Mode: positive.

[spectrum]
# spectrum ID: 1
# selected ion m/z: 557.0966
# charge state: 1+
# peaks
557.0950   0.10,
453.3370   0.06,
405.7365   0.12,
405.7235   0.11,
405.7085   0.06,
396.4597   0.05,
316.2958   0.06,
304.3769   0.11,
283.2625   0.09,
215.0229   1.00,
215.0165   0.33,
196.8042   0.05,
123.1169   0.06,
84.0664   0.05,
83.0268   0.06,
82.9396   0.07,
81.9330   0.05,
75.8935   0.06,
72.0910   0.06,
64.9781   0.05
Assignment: Unassigned. Eluted at 26.9 min.

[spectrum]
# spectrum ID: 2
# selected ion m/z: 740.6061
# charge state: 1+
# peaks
578.5505   0.05 "C37H72NO3+",
562.5555   0.09 "C37H72NO2+",
560.5398   0.19 "C37H70NO2+",
548.5397   0.05 "C36H70NO2+",
370.3680   0.02,
240.2319   0.03,
226.2164   0.07 "C14H28NO+",
222.2214   0.38 "C15H28N+",
210.2214   0.08 "C14H28N+",
208.2058   1.00 "C14H26N+",
196.2059   0.18 "C13H26N+",
194.1902   0.24 "C13H24N+",
191.1793   0.02,
182.1902   0.05 "C12H24N+",
121.1013   0.03,
109.1013   0.02,
95.0859   0.02,
81.0704   0.02
Assignment: Likely formula C43H81NO8 ([M+H]+, ion C43H82NO8+). Class: Sphingolipids. Eluted at 26.9 min.

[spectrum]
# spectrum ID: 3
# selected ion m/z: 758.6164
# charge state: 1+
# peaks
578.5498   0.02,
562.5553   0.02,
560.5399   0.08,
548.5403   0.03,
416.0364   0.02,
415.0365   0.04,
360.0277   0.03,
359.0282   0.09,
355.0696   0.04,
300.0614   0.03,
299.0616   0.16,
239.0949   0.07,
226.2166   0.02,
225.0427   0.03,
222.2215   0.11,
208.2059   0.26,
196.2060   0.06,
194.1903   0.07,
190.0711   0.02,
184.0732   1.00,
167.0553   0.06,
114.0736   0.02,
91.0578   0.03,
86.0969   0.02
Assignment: Unknown. Eluted at 26.9 min.

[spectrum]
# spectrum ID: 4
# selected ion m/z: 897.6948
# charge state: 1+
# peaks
897.6927   1.00 "precursor",
619.4692   0.27 "C39H64NaO4+",
617.4536   0.17 "C39H62NaO4+",
597.4874   0.14,
595.4717   0.08,
303.2295   0.01,
301.2137   0.03 "C18H30NaO2+",
263.2366   0.01,
261.2210   0.01 "C18H29O+",
215.8330   0.01,
175.1480   0.01,
161.1324   0.01,
149.1325   0.01 "C11H17+",
147.1167   0.01,
135.1169   0.02 "C10H15+",
133.1011   0.01 "C10H13+",
131.0856   0.01,
123.1169   0.01 "C9H15+",
121.1013   0.03 "C9H13+",
119.0857   0.01,
109.1014   0.02 "C8H13+",
107.0858   0.02 "C8H11+",
95.0859   0.03 "C7H11+",
93.0703   0.02 "C7H9+",
83.0860   0.01,
81.0705   0.03 "C6H9+",
79.0549   0.01,
67.0549   0.02 "C5H7+"
Assignment: Likely formula C57H94O6 ([M+Na]+, ion C57H94NaO6+). Eluted at 27.0 min.

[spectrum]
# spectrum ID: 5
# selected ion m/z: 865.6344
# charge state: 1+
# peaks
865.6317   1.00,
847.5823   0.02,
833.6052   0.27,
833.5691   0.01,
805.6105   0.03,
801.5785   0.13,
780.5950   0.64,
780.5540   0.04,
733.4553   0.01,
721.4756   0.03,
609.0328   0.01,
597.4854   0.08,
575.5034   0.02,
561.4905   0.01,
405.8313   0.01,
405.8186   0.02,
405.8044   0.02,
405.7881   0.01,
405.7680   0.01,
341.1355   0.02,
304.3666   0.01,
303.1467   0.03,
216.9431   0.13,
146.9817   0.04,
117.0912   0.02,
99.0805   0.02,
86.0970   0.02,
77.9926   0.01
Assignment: Unknown. Eluted at 27.0 min.

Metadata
Organism or sample type: Euploea core
Mass spectrometer: Q Exactive
Study design: Untargeted metabolomics of a gut segment (midgut, MG1) from the butterfly Euploea core.
Data set: Euploeacore ECMG1gutsegment untargeted mzxml
Repository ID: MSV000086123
